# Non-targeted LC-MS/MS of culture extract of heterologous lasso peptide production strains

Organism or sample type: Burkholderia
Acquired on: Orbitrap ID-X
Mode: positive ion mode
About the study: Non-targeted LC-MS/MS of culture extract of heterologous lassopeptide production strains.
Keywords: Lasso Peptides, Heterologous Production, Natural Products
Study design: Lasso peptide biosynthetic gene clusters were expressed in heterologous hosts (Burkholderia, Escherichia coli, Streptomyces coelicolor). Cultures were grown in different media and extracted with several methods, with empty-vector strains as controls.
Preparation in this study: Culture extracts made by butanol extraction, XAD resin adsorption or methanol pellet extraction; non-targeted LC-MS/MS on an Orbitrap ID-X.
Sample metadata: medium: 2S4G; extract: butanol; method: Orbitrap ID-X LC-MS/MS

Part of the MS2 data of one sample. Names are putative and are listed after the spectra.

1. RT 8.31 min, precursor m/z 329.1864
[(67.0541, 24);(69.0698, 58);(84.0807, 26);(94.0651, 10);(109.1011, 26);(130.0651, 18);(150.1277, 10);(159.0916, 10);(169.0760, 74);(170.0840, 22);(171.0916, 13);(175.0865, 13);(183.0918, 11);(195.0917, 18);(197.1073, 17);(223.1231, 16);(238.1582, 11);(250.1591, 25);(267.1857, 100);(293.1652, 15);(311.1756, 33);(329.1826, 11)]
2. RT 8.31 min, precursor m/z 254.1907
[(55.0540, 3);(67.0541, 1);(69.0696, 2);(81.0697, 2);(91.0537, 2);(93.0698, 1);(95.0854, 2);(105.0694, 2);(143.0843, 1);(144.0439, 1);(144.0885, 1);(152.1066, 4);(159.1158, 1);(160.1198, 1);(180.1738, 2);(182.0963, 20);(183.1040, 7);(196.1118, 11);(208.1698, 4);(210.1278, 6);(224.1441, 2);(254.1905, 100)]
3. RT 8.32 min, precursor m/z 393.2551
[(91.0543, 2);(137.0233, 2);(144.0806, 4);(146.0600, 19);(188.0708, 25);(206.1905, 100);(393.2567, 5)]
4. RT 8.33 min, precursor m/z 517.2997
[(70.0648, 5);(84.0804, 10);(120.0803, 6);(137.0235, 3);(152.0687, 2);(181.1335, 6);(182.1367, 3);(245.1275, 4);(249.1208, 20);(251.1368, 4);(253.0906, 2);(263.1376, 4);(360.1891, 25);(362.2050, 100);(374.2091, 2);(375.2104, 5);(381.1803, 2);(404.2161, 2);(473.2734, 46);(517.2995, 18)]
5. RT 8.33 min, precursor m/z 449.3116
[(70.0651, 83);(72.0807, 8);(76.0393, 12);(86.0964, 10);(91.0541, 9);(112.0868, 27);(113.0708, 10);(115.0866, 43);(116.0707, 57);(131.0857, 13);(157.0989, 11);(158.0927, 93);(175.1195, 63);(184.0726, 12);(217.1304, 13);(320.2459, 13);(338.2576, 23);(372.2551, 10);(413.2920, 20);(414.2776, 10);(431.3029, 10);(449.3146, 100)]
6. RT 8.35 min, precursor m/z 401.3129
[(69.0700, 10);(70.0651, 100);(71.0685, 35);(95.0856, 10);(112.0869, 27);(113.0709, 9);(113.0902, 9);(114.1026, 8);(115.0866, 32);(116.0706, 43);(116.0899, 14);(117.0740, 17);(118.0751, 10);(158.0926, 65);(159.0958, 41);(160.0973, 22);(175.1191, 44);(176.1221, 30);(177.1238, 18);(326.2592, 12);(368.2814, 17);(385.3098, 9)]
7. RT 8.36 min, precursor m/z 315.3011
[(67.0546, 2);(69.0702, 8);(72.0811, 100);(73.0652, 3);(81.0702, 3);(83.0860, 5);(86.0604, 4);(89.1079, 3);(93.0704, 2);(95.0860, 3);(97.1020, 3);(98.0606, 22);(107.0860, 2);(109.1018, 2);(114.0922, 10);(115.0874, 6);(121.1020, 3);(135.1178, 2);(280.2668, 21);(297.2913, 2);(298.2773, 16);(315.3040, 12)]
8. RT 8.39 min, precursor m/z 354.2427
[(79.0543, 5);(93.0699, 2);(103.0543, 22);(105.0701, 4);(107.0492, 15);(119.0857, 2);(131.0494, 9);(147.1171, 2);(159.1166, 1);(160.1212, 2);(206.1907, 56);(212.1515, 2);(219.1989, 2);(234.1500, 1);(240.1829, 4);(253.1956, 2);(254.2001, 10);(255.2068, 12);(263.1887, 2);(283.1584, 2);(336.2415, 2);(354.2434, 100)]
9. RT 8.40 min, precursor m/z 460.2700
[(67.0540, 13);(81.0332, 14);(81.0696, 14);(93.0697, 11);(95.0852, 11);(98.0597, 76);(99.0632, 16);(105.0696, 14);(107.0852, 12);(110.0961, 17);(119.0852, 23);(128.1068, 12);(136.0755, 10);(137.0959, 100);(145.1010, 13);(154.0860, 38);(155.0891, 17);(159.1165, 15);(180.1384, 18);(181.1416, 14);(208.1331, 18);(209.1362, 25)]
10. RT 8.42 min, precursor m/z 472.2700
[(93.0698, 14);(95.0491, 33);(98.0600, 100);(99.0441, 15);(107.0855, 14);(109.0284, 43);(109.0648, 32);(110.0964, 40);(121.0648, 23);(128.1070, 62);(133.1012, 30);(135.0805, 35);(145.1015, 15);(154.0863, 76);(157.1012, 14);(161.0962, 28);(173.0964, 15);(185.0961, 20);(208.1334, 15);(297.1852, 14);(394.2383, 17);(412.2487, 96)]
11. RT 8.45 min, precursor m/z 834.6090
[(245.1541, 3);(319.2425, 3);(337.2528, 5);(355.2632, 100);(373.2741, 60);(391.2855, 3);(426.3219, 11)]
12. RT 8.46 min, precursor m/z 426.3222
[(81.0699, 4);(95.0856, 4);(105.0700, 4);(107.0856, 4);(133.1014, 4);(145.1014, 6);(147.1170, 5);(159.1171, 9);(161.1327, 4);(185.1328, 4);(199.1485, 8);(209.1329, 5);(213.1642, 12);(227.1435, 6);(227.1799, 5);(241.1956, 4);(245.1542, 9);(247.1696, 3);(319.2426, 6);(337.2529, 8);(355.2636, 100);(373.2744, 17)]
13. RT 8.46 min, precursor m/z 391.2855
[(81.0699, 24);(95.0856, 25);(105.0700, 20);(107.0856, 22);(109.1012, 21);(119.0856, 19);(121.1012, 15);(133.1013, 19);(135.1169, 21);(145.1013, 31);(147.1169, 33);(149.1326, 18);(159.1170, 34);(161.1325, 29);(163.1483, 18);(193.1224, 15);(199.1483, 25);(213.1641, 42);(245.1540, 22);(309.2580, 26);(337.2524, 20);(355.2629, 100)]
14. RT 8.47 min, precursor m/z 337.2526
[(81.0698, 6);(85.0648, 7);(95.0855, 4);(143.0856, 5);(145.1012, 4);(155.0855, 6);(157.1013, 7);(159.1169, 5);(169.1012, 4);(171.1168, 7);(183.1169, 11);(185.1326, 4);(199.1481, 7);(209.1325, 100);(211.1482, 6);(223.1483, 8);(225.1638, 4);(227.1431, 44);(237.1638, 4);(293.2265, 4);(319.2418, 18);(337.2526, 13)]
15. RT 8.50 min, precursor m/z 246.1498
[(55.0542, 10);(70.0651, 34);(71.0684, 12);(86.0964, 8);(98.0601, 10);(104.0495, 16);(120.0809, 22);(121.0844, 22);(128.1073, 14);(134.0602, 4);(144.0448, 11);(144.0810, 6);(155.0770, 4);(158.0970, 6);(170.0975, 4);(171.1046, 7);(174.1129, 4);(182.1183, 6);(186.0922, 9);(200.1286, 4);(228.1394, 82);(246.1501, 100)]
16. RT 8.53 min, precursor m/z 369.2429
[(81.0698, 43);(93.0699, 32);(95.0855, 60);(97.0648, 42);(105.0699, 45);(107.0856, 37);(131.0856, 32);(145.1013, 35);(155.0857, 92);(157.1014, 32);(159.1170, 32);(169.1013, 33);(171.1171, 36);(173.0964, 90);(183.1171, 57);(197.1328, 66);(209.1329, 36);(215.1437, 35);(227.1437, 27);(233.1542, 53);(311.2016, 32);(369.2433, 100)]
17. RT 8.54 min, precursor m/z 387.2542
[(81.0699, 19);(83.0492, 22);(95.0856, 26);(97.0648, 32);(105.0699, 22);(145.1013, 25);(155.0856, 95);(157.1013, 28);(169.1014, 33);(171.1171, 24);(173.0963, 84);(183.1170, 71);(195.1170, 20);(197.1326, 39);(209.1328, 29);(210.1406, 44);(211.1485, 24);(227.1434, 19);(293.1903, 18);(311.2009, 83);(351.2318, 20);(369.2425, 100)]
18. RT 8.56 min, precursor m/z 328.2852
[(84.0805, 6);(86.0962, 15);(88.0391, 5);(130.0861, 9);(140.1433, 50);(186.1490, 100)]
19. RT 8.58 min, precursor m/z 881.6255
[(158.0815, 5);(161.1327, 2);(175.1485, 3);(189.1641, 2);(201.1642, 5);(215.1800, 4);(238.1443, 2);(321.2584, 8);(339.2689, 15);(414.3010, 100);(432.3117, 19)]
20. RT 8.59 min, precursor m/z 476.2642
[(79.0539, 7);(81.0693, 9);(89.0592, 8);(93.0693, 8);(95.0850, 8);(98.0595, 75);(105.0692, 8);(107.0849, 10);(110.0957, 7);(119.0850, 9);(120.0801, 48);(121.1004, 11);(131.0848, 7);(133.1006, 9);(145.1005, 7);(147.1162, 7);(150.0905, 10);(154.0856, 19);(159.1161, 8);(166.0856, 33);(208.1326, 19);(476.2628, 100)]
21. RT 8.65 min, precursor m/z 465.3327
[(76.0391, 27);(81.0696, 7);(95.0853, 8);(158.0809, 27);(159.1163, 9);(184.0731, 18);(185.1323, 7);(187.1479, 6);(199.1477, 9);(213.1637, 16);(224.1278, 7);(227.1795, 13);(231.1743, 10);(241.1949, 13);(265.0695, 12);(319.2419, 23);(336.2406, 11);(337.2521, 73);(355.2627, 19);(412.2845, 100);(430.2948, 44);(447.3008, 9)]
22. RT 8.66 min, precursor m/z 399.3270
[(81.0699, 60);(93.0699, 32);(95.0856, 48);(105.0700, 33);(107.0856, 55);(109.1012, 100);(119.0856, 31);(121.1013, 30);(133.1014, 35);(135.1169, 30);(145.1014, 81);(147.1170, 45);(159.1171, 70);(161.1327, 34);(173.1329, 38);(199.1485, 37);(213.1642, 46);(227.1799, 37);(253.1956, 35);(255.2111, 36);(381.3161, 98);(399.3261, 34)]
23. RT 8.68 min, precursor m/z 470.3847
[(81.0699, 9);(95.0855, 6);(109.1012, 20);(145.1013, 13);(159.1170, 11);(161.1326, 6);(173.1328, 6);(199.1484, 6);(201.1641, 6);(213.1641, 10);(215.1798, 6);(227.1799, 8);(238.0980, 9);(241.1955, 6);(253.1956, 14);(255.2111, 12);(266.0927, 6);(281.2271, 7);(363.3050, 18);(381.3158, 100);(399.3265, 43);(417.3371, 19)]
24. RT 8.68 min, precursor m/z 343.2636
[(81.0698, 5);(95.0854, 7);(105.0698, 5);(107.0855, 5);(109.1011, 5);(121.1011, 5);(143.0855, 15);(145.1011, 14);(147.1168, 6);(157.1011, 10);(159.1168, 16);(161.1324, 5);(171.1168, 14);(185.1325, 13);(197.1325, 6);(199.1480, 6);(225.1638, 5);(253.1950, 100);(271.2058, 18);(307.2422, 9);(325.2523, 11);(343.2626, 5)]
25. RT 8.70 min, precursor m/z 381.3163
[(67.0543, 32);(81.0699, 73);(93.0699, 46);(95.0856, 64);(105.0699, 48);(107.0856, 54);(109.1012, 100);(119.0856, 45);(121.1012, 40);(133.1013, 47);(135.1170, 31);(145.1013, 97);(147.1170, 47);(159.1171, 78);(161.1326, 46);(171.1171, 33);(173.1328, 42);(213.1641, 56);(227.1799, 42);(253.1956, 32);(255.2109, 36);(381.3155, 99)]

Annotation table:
1 (329.1864): C19H25N2O3+; most likely C19H24N2O3 as [M+H]+. No structure assigned.
Fragment ions: 67.0541 = C5H7+; 69.0698 = C5H9+; 84.0807 = C5H10N+; 94.0651 = C6H8N+; 109.1011 = C8H13+; 130.0651 = C9H8N+; 150.1277 = C10H16N+; 159.0916 = C10H11N2+; 169.0760 = C11H9N2+; 170.0840 = C11H10N2+•; 171.0916 = C11H11N2+; 175.0865 = C10H11N2O+; 183.0918 = C12H11N2+; 195.0917 = C13H11N2+; 197.1073 = C13H13N2+; 223.1231 = C15H15N2+; 238.1582 = C17H20N+ (loss of C2H5NO3); 250.1591 = C18H20N+ (loss of CH5NO3); 267.1857 = C18H23N2+ (loss of CH2O3); 293.1652 = C19H21N2O+ (loss of 2 H2O); 311.1756 = C19H23N2O2+ (loss of H2O); 329.1826 = C19H25N2O3+ (precursor)
2 (254.1907): Ion formula C18H24N+; adduct and structure open. Confidence 0.99.
Fragment ions: 55.0540 = C4H7+; 67.0541 = C5H7+; 69.0696 = C5H9+; 81.0697 = C6H9+; 91.0537 = C7H7+; 93.0698 = C7H9+; 95.0854 = C7H11+; 105.0694 = C8H9+; 182.0963 = C13H12N+ (loss of C5H12); 183.1040 = C13H13N+•; 196.1118 = C14H14N+ (loss of C4H10); 210.1278 = C15H16N+ (loss of C3H8); 224.1441 = C16H18N+ (loss of C2H6); 254.1905 = C18H24N+ (precursor)
3 (393.2551): Ion formula C25H33N2O2+; adduct and structure open. Confidence 0.99.
Fragment ions: 144.0806 = C10H10N+; 146.0600 = C9H8NO+; 188.0708 = C11H10NO2+; 206.1905 = C14H24N+; 393.2567 = C25H33N2O2+ (precursor)
4 (517.2997): C25H42N4NaO6+; most likely C25H42N4O6 as [M+Na]+. No structure assigned. Confidence 0.94.
Fragment ions: 70.0648 = C4H8N+; 84.0804 = C5H10N+; 120.0803 = C8H10N+; 181.1335 = C10H17N2O+; 249.1208 = C11H18N2NaO3+; 251.1368 = C11H20N2NaO3+; 360.1891 = C17H27N3NaO4+; 362.2050 = C17H29N3NaO4+; 473.2734 = C23H38N4NaO5+ (loss of C2H4O); 517.2995 = C25H42N4NaO6+ (precursor)
5 (449.3116): Tentative composition C24H41N4O4+.
Fragment ions: 70.0651 = C4H8N+; 72.0807 = C4H10N+; 76.0393 = C2H6NO2+; 86.0964 = C5H12N+; 91.0541 = C7H7+; 112.0868 = C5H10N3+; 113.0708 = C5H9N2O+; 115.0866 = C5H11N2O+; 116.0707 = C5H10NO2+; 131.0857 = C10H11+; 158.0927 = C6H12N3O2+; 175.1195 = C6H15N4O2+; 184.0726 = C7H10N3O3+; 217.1304 = C8H17N4O3+; 320.2459 = C19H32N2O2+•; 338.2576 = C19H34N2O3+•; 372.2551 = C23H34NO3+ (loss of CH7N3O); 413.2920 = C24H37N4O2+ (loss of 2 H2O); 431.3029 = C24H39N4O3+ (loss of H2O); 449.3146 = C24H41N4O4+ (precursor)
6 (401.3129): C20H41N4O4+; most likely C20H40N4O4 as [M+H]+. No structure assigned. Class: Carboxylic acids and derivatives. Confidence 0.93.
Fragment ions: 69.0700 = C5H9+; 70.0651 = C4H8N+; 95.0856 = C7H11+; 112.0869 = C5H10N3+; 113.0709 = C5H9N2O+; 114.1026 = C5H12N3+; 115.0866 = C5H11N2O+; 116.0706 = C5H10NO2+; 158.0926 = C6H12N3O2+; 175.1191 = C6H15N4O2+; 177.1238 = C7H17N2O3+
7 (315.3011): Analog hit: 3-hydroxylauroyl putrescine | CCCCCCCCCC(O)CC(=O)NCCCCN | [M+H]+ | delta +28.0313 | +C2H4. Ion C18H39N2O2+, neutral C18H38N2O2. Reads as C2H4 more (chain two carbons longer, or two methyls). The formula is firmer than the structure.
Fragment ions: 69.0702 = C5H9+; 72.0811 = C4H10N+; 73.0652 = C4H9O+; 81.0702 = C6H9+; 83.0860 = C6H11+; 89.1079 = C4H13N2+; 95.0860 = C7H11+; 97.1020 = C7H13+; 98.0606 = C5H8NO+; 107.0860 = C8H11+; 109.1018 = C8H13+; 114.0922 = C6H12NO+; 115.0874 = C5H11N2O+; 121.1020 = C9H13+; 135.1178 = C10H15+; 297.2913 = C18H37N2O+ (loss of H2O); 315.3040 = C18H39N2O2+ (precursor)
8 (354.2427): Ion formula C23H32NO2+; adduct and structure open. Confidence 0.99.
Fragment ions: 79.0543 = C6H7+; 103.0543 = C8H7+; 105.0701 = C8H9+; 107.0492 = C7H7O+; 131.0494 = C9H7O+; 206.1907 = C14H24N+; 253.1956 = C19H25+; 354.2434 = C23H32NO2+ (precursor)
9 (460.2700): Ion formula C26H38NO6+; adduct and structure open.
Fragment ions: 67.0540 = C5H7+; 81.0332 = C5H5O+; 81.0696 = C6H9+; 93.0697 = C7H9+; 95.0852 = C7H11+; 98.0597 = C5H8NO+; 105.0696 = C8H9+; 107.0852 = C8H11+; 110.0961 = C7H12N+; 119.0852 = C9H11+; 128.1068 = C7H14NO+; 136.0755 = C8H10NO+; 137.0959 = C9H13O+; 145.1010 = C11H13+; 154.0860 = C8H12NO2+; 159.1165 = C12H15+; 180.1384 = C11H18NO+; 208.1331 = C12H18NO2+
10 (472.2700): Ion formula C27H38NO6+; adduct and structure open. Confidence 1.00.
Fragment ions: 93.0698 = C7H9+; 95.0491 = C6H7O+; 98.0600 = C5H8NO+; 99.0441 = C5H7O2+; 107.0855 = C8H11+; 109.0284 = C6H5O2+; 109.0648 = C7H9O+; 110.0964 = C7H12N+; 121.0648 = C8H9O+; 128.1070 = C7H14NO+; 133.1012 = C10H13+; 135.0805 = C9H11O+; 145.1015 = C11H13+; 154.0863 = C8H12NO2+; 157.1012 = C12H13+; 161.0962 = C11H13O+; 173.0964 = C12H13O+; 185.0961 = C13H13O+; 208.1334 = C12H18NO2+; 297.1852 = C20H25O2+; 394.2383 = C25H32NO3+ (loss of C2H6O3); 412.2487 = C25H34NO4+ (loss of C2H4O2)
Structure candidates, most likely first: CC(=O)OC(C)C=CC(=O)NC1CC(C)C(CC=C(C)C=CC2OC(C)(O)CC3(CO3)C2O)OC1C as [M+H-2H2O]+ (9%); C=C1CC2(CO2)C(O)C(C=CC(C)=CCC2OC(C)C(NC(=O)C=CC(C)OC(C)=O)CC2C)O1 as [M+H-H2O]+ (8%); none of these (83%)
11 (834.6090): Ion formula C48H84NO10+; adduct and structure open.
Fragment ions: 337.2528 = C24H33O+; 355.2632 = C24H35O2+; 373.2741 = C24H37O3+; 426.3219 = C24H44NO5+
12 (426.3222): Putatively cholic acid (C24H40O5, [M+NH4]+): CC(CCC(=O)O)C1CCC2C3C(O)CC4CC(O)CCC4(C)C3CC(O)C12C. Class: Lipids and lipid-like molecules > Steroids and steroid derivatives.
Fragment ions: 81.0699 = C6H9+; 95.0856 = C7H11+; 105.0700 = C8H9+; 107.0856 = C8H11+; 133.1014 = C10H13+; 145.1014 = C11H13+; 147.1170 = C11H15+; 159.1171 = C12H15+; 161.1327 = C12H17+; 185.1328 = C14H17+; 199.1485 = C15H19+; 209.1329 = C16H17+; 213.1642 = C16H21+; 227.1435 = C16H19O+; 227.1799 = C17H23+; 337.2529 = C24H33O+ (loss of H11NO4); 355.2636 = C24H35O2+ (loss of H9NO3); 373.2744 = C24H37O3+ (loss of 2 H2O + NH3)
13 (391.2855): C24H39O4+; most likely C24H38O4 as [M+H]+. No structure assigned. Class: Steroids and steroid derivatives. Confidence 0.77.
Fragment ions: 81.0699 = C6H9+; 95.0856 = C7H11+; 105.0700 = C8H9+; 107.0856 = C8H11+; 109.1012 = C8H13+; 119.0856 = C9H11+; 121.1012 = C9H13+; 133.1013 = C10H13+; 135.1169 = C10H15+; 145.1013 = C11H13+; 147.1169 = C11H15+; 149.1326 = C11H17+; 159.1170 = C12H15+; 161.1325 = C12H17+; 163.1483 = C12H19+; 193.1224 = C12H17O2+; 199.1483 = C15H19+; 213.1641 = C16H21+; 245.1540 = C16H21O2+; 309.2580 = C23H33+ (loss of CH6O4); 337.2524 = C24H33O+ (loss of 3 H2O); 355.2629 = C24H35O2+ (loss of 2 H2O)
Structure candidates, most likely first: CC(CCC(=O)O)C1CCC2C3CC(=O)C4CC(O)CCC4(C)C3CCC12C as [M+H]+ (16%); 3beta,7beta-Dihydroxychol-5-en-24-oic Acid, CC(CCC(=O)O)C1CCC2C3C(O)C=C4CC(O)CCC4(C)C3CCC12C as [M+H]+ (6%); Muricholic acid, CC(CCC(=O)O)C1CCC2C3C(O)C(O)C4CC(O)CCC4(C)C3CCC12C as [M+H-H2O]+ (4%); 12alpha-hydroxy-3-oxo-5beta-cholan-24-oate, CC(CCC(=O)O)C1CCC2C3CCC4CC(=O)CCC4(C)C3CC(O)C12C as [M+H]+ (4%); none of these (70%)
14 (337.2526): Tentative composition C24H33O+. May be an in-source fragment. Confidence 0.84.
Fragment ions: 81.0698 = C6H9+; 85.0648 = C5H9O+; 95.0855 = C7H11+; 143.0856 = C11H11+; 155.0855 = C12H11+; 157.1013 = C12H13+; 159.1169 = C12H15+; 171.1168 = C13H15+; 183.1169 = C14H15+; 199.1481 = C15H19+; 209.1325 = C16H17+; 211.1482 = C16H19+; 223.1483 = C17H19+; 225.1638 = C17H21+; 227.1431 = C16H19O+; 237.1638 = C18H21+; 319.2418 = C24H31+ (loss of H2O); 337.2526 = C24H33O+ (precursor)
15 (246.1498): Tentative composition C15H20NO2+.
Fragment ions: 55.0542 = C4H7+; 70.0651 = C4H8N+; 86.0964 = C5H12N+; 98.0601 = C5H8NO+; 104.0495 = C7H6N+; 120.0809 = C8H10N+; 128.1073 = C7H14NO+; 134.0602 = C8H8NO+; 144.0448 = C9H6NO+; 144.0810 = C10H10N+; 158.0970 = C11H12N+ (loss of C4H8O2); 170.0975 = C12H12N+ (loss of C3H8O2); 182.1183 = C10H16NO2+ (loss of C5H4); 186.0922 = C12H12NO+ (loss of C3H8O); 228.1394 = C15H18NO+ (loss of H2O); 246.1501 = C15H20NO2+ (precursor)
16 (369.2429): Ion formula C24H33O3+; adduct and structure open. Class: Steroids and steroid derivatives. Confidence 0.99.
Fragment ions: 81.0698 = C6H9+; 93.0699 = C7H9+; 95.0855 = C7H11+; 97.0648 = C6H9O+; 105.0699 = C8H9+; 107.0856 = C8H11+; 131.0856 = C10H11+; 145.1013 = C11H13+; 155.0857 = C12H11+; 157.1014 = C12H13+; 159.1170 = C12H15+; 169.1013 = C13H13+; 171.1171 = C13H15+; 173.0964 = C12H13O+; 183.1171 = C14H15+; 197.1328 = C15H17+; 209.1329 = C16H17+; 215.1437 = C15H19O+; 227.1437 = C16H19O+; 233.1542 = C15H21O2+; 311.2016 = C21H27O2+ (loss of C3H6O); 369.2433 = C24H33O3+ (precursor)
Structure candidates, most likely first: 12alpha-hydroxy-3-oxochola-4,6-dien-24-oate, CC(CCC(=O)O)C1CCC2C3C=CC4=CC(=O)CCC4(C)C3CC(O)C12C as [M+H-H2O]+ (23%); CC1C2C3C=CC4=CC(=O)CCC4(C)C3CCC2(C)C2(CCC(=O)O2)C1C as [M+H]+ (4%); CC(C=CC(=O)O)C1CCC2C3C=CC4=CC(=O)CCC4(C)C3CCC12C as [M+H]+ (4%); CC(CCC(=O)O)C1CCC2C3C(=O)C=C4C=C(O)CCC4(C)C3CCC12C as [M+H-H2O]+ (3%); none of these (66%)
17 (387.2542): Ion formula C24H35O4+; adduct and structure open. Class: Steroids and steroid derivatives. Confidence 1.00.
Fragment ions: 81.0699 = C6H9+; 83.0492 = C5H7O+; 95.0856 = C7H11+; 97.0648 = C6H9O+; 105.0699 = C8H9+; 145.1013 = C11H13+; 155.0856 = C12H11+; 157.1013 = C12H13+; 169.1014 = C13H13+; 171.1171 = C13H15+; 173.0963 = C12H13O+; 183.1170 = C14H15+; 195.1170 = C15H15+; 197.1326 = C15H17+; 209.1328 = C16H17+; 210.1406 = C16H18+•; 211.1485 = C16H19+; 227.1434 = C16H19O+; 293.1903 = C21H25O+ (loss of C3H10O3); 311.2009 = C21H27O2+ (loss of C3H8O2); 351.2318 = C24H31O2+ (loss of 2 H2O); 369.2425 = C24H33O3+ (loss of H2O)
Structure candidates, most likely first: 12alpha-hydroxy-3-oxochola-4,6-dien-24-oate, CC(CCC(=O)O)C1CCC2C3C=CC4=CC(=O)CCC4(C)C3CC(O)C12C as [M+H]+ (30%); 7alpha,12alpha-dihydroxy-3-oxochol-4-en-24-oate, CC(CCC(=O)O)C1CCC2C3C(O)CC4=CC(=O)CCC4(C)C3CC(O)C12C as [M+H-H2O]+ (5%); none of these (65%)
18 (328.2852): C19H38NO3+; most likely C19H37NO3 as [M+H]+. No structure assigned. Class: Carboxylic acids and derivatives.
Fragment ions: 84.0805 = C5H10N+; 86.0962 = C5H12N+; 88.0391 = C3H6NO2+; 130.0861 = C6H12NO2+; 140.1433 = C9H18N+; 186.1490 = C10H20NO2+
19 (881.6255): Ion formula C52H85N2O9+; adduct and structure open. Another ion of the same compound would help confirm this. Confidence 0.97.
Fragment ions: 158.0815 = C7H12NO3+; 201.1642 = C15H21+; 321.2584 = C24H33+; 339.2689 = C24H35O+; 414.3010 = C26H40NO3+; 432.3117 = C26H42NO4+
20 (476.2642): Ion formula C26H38NO7+; adduct and structure open. Confidence 0.94.
Fragment ions: 79.0539 = C6H7+; 81.0693 = C6H9+; 93.0693 = C7H9+; 95.0850 = C7H11+; 98.0595 = C5H8NO+; 105.0692 = C8H9+; 107.0849 = C8H11+; 110.0957 = C7H12N+; 119.0850 = C9H11+; 120.0801 = C8H10N+; 121.1004 = C9H13+; 131.0848 = C10H11+; 133.1006 = C10H13+; 145.1005 = C11H13+; 147.1162 = C11H15+; 150.0905 = C9H12NO+; 154.0856 = C8H12NO2+; 159.1161 = C12H15+; 166.0856 = C9H12NO2+; 208.1326 = C12H18NO2+; 476.2628 = C26H38NO7+ (precursor)
21 (465.3327): Ion formula C26H45N2O5+; adduct and structure open. Class: Steroids and steroid derivatives.
Fragment ions: 76.0391 = C2H6NO2+; 81.0696 = C6H9+; 95.0853 = C7H11+; 158.0809 = C7H12NO3+; 159.1163 = C12H15+; 184.0731 = C9H12O4+•; 185.1323 = C14H17+; 187.1479 = C14H19+; 199.1477 = C15H19+; 213.1637 = C16H21+; 224.1278 = C12H18NO3+; 227.1795 = C17H23+; 231.1743 = C16H23O+; 241.1949 = C18H25+; 319.2419 = C24H31+; 336.2406 = C19H32N2O3+•; 337.2521 = C24H33O+; 355.2627 = C24H35O2+; 412.2845 = C26H38NO3+ (loss of 2 H2O + NH3); 430.2948 = C26H40NO4+ (loss of H2O + NH3)
Structure candidates for C26H41NO5 [M+NH4]+, most likely first: CC(CCC(=O)NCC(=O)O)C1CCC2C3C(O)C=C4CC(O)CCC4(C)C3CCC12C (37%); none of these (63%)
22 (399.3270): Ion formula C27H43O2+; adduct and structure open. Class: Steroids and steroid derivatives. Confidence 1.00. Co-elutes with 23, which gives this ion as a fragment: possibly formed in the source.
Fragment ions: 81.0699 = C6H9+; 93.0699 = C7H9+; 95.0856 = C7H11+; 105.0700 = C8H9+; 107.0856 = C8H11+; 109.1012 = C8H13+; 119.0856 = C9H11+; 121.1013 = C9H13+; 133.1014 = C10H13+; 135.1169 = C10H15+; 145.1014 = C11H13+; 147.1170 = C11H15+; 159.1171 = C12H15+; 161.1327 = C12H17+; 173.1329 = C13H17+; 199.1485 = C15H19+; 213.1642 = C16H21+; 227.1799 = C17H23+; 253.1956 = C19H25+; 255.2111 = C19H27+; 381.3161 = C27H41O+ (loss of H2O); 399.3261 = C27H43O2+ (precursor)
23 (470.3847): C27H52NO5+; most likely C27H48O5 as [M+NH4]+. No structure assigned. Class: Steroids and steroid derivatives.
Fragment ions: 81.0699 = C6H9+; 95.0855 = C7H11+; 109.1012 = C8H13+; 145.1013 = C11H13+; 159.1170 = C12H15+; 161.1326 = C12H17+; 173.1328 = C13H17+; 199.1484 = C15H19+; 201.1641 = C15H21+; 213.1641 = C16H21+; 215.1798 = C16H23+; 227.1799 = C17H23+; 241.1955 = C18H25+; 253.1956 = C19H25+; 255.2111 = C19H27+; 381.3158 = C27H41O+ (loss of H11NO4); 399.3265 = C27H43O2+ (loss of H9NO3); 417.3371 = C27H45O3+ (loss of 2 H2O + NH3)
Structure candidates for C27H48O5 [M+NH4]+, most likely first: 5beta-Bufol, CC(CCCC(C)(O)CO)C1CCC2C3C(O)CC4CC(O)CCC4(C)C3CC(O)C12C (14%); 5b-Cholestane-3a,7a,12a,24,25-pentol, CC(CCC(O)C(C)(C)O)C1CCC2C3C(O)CC4CC(O)CCC4(C)C3CC(O)C12C (8%); 5b-Cholestane-3a,7a,12a,23R,25-pentol, CC(CC(O)CC(C)(C)O)C1CCC2C3C(O)CC4CC(O)CCC4(C)C3CC(O)C12C (5%); 5beta-cholestane-3alpha,7alpha,12alpha,24,26-pentol, CC(CO)C(O)CCC(C)C1CCC2C3C(O)CC4CC(O)CCC4(C)C3CC(O)C12C (4%); none of these (69%)
24 (343.2636): Ion formula C23H35O2+; adduct and structure open. Class: Steroids and steroid derivatives.
Fragment ions: 81.0698 = C6H9+; 95.0854 = C7H11+; 105.0698 = C8H9+; 107.0855 = C8H11+; 109.1011 = C8H13+; 121.1011 = C9H13+; 143.0855 = C11H11+; 145.1011 = C11H13+; 147.1168 = C11H15+; 157.1011 = C12H13+; 159.1168 = C12H15+; 161.1324 = C12H17+; 171.1168 = C13H15+; 185.1325 = C14H17+; 197.1325 = C15H17+; 199.1480 = C15H19+; 225.1638 = C17H21+; 253.1950 = C19H25+ (loss of C4H10O2); 271.2058 = C19H27O+ (loss of C4H8O); 307.2422 = C23H31+ (loss of 2 H2O); 325.2523 = C23H33O+ (loss of H2O); 343.2626 = C23H35O2+ (precursor)
25 (381.3163): Ion formula C27H41O+; adduct and structure open. Class: Steroids and steroid derivatives. Co-elutes with 22, which gives this ion as a fragment: possibly formed in the source.
Fragment ions: 67.0543 = C5H7+; 81.0699 = C6H9+; 93.0699 = C7H9+; 95.0856 = C7H11+; 105.0699 = C8H9+; 107.0856 = C8H11+; 109.1012 = C8H13+; 119.0856 = C9H11+; 121.1012 = C9H13+; 133.1013 = C10H13+; 135.1170 = C10H15+; 145.1013 = C11H13+; 147.1170 = C11H15+; 159.1171 = C12H15+; 161.1326 = C12H17+; 171.1171 = C13H15+; 173.1328 = C13H17+; 213.1641 = C16H21+; 227.1799 = C17H23+; 253.1956 = C19H25+; 255.2109 = C19H27+; 381.3155 = C27H41O+ (precursor)
